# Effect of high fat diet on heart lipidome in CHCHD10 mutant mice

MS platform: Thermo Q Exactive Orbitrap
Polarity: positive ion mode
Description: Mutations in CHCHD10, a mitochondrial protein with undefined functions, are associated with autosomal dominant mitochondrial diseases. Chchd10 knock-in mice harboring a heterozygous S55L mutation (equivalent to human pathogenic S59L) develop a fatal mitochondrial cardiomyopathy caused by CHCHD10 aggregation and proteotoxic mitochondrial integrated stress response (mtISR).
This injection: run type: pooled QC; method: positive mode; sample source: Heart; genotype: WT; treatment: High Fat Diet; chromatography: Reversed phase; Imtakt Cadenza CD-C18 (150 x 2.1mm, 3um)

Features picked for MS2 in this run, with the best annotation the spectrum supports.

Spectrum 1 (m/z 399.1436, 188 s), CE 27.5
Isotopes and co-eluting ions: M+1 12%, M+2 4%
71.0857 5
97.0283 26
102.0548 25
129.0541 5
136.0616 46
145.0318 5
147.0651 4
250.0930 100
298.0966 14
C15H23N6O5S, seen as [M]+. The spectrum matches S-adenosyl-L-methionine, C[S+](CCC(N)C(=O)O)CC1OC(n2cnc3c(N)ncnc32)C(O)C1O (MSI level 2). Class: 5-deoxyribonucleosides.

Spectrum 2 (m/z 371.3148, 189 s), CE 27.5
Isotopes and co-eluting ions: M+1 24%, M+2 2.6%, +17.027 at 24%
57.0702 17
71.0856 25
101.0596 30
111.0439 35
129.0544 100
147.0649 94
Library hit: Di(2-ethylhexyl) adipate; C22H42O4; [M+H]+; CCCCC(CC)COC(=O)CCCCC(=O)OCC(CC)CCCC.

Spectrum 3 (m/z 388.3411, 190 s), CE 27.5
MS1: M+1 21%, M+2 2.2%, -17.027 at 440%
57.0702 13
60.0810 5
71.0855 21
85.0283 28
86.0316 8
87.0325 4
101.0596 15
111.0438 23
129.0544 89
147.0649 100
Di(2-ethylhexyl) adipate, CCCCC(CC)COC(=O)CCCCC(=O)OCC(CC)CCCC or a close isomer (C22H42O4, [M+NH4]+). Likely class: Fatty Acyls.
Candidates for C22H42O4 [M+NH4]+, with the chance of each: Di(2-ethylhexyl) adipate, CCCCC(CC)COC(=O)CCCCC(=O)OCC(CC)CCCC 46%; not listed 54%

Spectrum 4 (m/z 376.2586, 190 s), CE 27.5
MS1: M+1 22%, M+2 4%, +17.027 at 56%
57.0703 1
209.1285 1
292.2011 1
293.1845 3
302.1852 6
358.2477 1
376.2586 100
Composition C21H34N3O3+; not identified further.

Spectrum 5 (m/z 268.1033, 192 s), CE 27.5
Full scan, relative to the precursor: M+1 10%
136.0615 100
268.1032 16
C10H13N5O4, seen as [M+H]+; assigned to Adenosine, Nc1ncnc2c1ncn2C1OC(CO)C(O)C1O. Likely class: Purine nucleosides.
Candidates for C10H13N5O4 [M+H]+, with the chance of each: Adenosine, Nc1ncnc2c1ncn2C1OC(CO)C(O)C1O 90%; not listed 10%

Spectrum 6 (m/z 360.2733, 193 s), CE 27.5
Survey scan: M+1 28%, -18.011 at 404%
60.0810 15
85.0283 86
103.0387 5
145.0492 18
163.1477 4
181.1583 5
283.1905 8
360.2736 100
acylcarnitine; CAR 12:0;O; C19H37NO5; [M+H]+.

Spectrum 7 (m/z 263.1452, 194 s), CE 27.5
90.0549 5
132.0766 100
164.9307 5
Composition C8H19N6O4+; not identified further. Likely class: Carboxylic acids and derivatives.

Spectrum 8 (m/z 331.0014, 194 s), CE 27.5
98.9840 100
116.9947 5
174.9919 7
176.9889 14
No confident match or formula.

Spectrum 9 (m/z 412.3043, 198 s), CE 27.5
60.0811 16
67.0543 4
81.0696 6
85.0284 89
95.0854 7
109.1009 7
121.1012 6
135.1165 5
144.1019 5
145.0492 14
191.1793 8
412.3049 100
[M+H]+ of CAR 16:2;O, C23H41NO5 (rule-based lipid annotation). The places of the oxygens and of any double bond are not determined.

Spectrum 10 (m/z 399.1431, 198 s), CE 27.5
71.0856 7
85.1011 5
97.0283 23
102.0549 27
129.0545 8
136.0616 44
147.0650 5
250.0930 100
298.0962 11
[M]+ of S-adenosyl-L-methionine (C15H23N6O5S); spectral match. C[S+](CCC(N)C(=O)O)CC1OC(n2cnc3c(N)ncnc32)C(O)C1O. Compound class: 5-deoxyribonucleosides.

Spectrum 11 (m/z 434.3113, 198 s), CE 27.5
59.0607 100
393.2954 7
Not annotated.

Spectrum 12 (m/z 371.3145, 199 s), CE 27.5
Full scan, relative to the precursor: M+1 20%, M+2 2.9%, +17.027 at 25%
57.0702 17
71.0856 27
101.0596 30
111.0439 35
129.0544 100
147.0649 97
Fragments: 147.0649 C6H11O4+, 129.0544 C6H9O3+, 111.0439 C6H7O2+, 101.0596 C5H9O2+, 71.0856 C5H11+, 57.0702 C4H9+. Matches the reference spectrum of Di(2-ethylhexyl) adipate. Formula C22H42O4, ion [M+H]+, structure CCCCC(CC)COC(=O)CCCCC(=O)OCC(CC)CCCC. No standard was run, so an isomer is possible.

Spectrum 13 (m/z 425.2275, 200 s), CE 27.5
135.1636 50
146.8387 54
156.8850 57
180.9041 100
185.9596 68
Not annotated.

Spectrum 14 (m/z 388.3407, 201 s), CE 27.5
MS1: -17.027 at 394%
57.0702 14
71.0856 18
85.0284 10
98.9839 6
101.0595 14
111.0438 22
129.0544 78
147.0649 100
Peaks explained: 147.0649 C6H11O4+, 129.0544 C6H9O3+, 111.0438 C6H7O2+. Di(2-ethylhexyl) adipate, CCCCC(CC)COC(=O)CCCCC(=O)OCC(CC)CCCC or a close isomer (C22H42O4, [M+NH4]+). Likely class: Fatty Acyls.
Candidates for C22H42O4 [M+NH4]+, with the chance of each: Di(2-ethylhexyl) adipate, CCCCC(CC)COC(=O)CCCCC(=O)OCC(CC)CCCC 47%; not listed 53%

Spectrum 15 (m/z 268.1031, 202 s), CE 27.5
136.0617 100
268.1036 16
C10H13N5O4, seen as [M+H]+; assigned to Adenosine, Nc1ncnc2c1ncn2C1OC(CO)C(O)C1O. Likely class: Purine nucleosides.
Candidates for C10H13N5O4 [M+H]+, with the chance of each: Adenosine, Nc1ncnc2c1ncn2C1OC(CO)C(O)C1O 90%; not listed 10%

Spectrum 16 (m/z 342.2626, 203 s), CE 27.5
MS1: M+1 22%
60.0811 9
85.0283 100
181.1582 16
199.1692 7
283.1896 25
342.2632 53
Main product ions: 283.1896 C16H27O4+, 181.1582 C12H21O+, 85.0283 C4H5O2+, 60.0811 C3H10N+. [M+H]+ of CAR 12:1, C19H35NO4 (rule-based lipid annotation).

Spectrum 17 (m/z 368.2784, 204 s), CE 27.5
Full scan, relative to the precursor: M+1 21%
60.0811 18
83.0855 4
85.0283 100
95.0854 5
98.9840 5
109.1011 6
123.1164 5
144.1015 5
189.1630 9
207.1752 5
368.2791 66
acylcarnitine; CAR 14:2; C21H37NO4; [M+H]+.

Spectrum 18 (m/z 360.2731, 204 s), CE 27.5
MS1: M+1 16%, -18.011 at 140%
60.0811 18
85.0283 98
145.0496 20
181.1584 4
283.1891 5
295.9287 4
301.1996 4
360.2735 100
Fragments: 145.0496 C6H9O4+, 85.0283 C4H5O2+, 60.0811 C3H10N+. CAR 12:0;O, C19H37NO5, [M+H]+; acylcarnitine by its class-specific fragments. Only the carbons, unsaturation and extra oxygens of the chain are known.

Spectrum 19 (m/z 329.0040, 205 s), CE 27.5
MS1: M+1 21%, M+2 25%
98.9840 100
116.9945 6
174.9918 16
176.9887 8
Ion C10H14KN2O4S2+, likely [M+K]+ of C10H14N2O4S2; structure open. Likely class: Benzene and substituted derivatives.

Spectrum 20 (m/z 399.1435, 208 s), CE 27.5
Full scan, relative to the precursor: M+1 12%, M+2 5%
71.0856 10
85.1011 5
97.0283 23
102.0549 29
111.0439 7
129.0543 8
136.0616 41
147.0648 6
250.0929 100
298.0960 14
[M+H]+, C15H22N6O5S, C[S+](CCC(N)C(=O)[O-])CC1OC(n2cnc3c(N)ncnc32)C(O)C1O, S-adenosyl-L-methionine [level 2]

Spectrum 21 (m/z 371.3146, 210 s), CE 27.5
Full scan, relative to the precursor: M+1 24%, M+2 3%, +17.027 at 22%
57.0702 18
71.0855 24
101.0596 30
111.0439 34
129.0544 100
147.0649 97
Peaks explained: 147.0649 C6H11O4+, 129.0544 C6H9O3+. Di(2-ethylhexyl) adipate, C22H42O4, [M+H]+, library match (level 2). SMILES CCCCC(CC)COC(=O)CCCCC(=O)OCC(CC)CCCC

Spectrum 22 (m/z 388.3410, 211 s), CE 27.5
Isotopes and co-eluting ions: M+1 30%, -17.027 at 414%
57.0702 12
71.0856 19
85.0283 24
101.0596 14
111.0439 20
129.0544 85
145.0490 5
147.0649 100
Composition C22H46NO4+; not identified further. Likely class: Fatty Acyls.
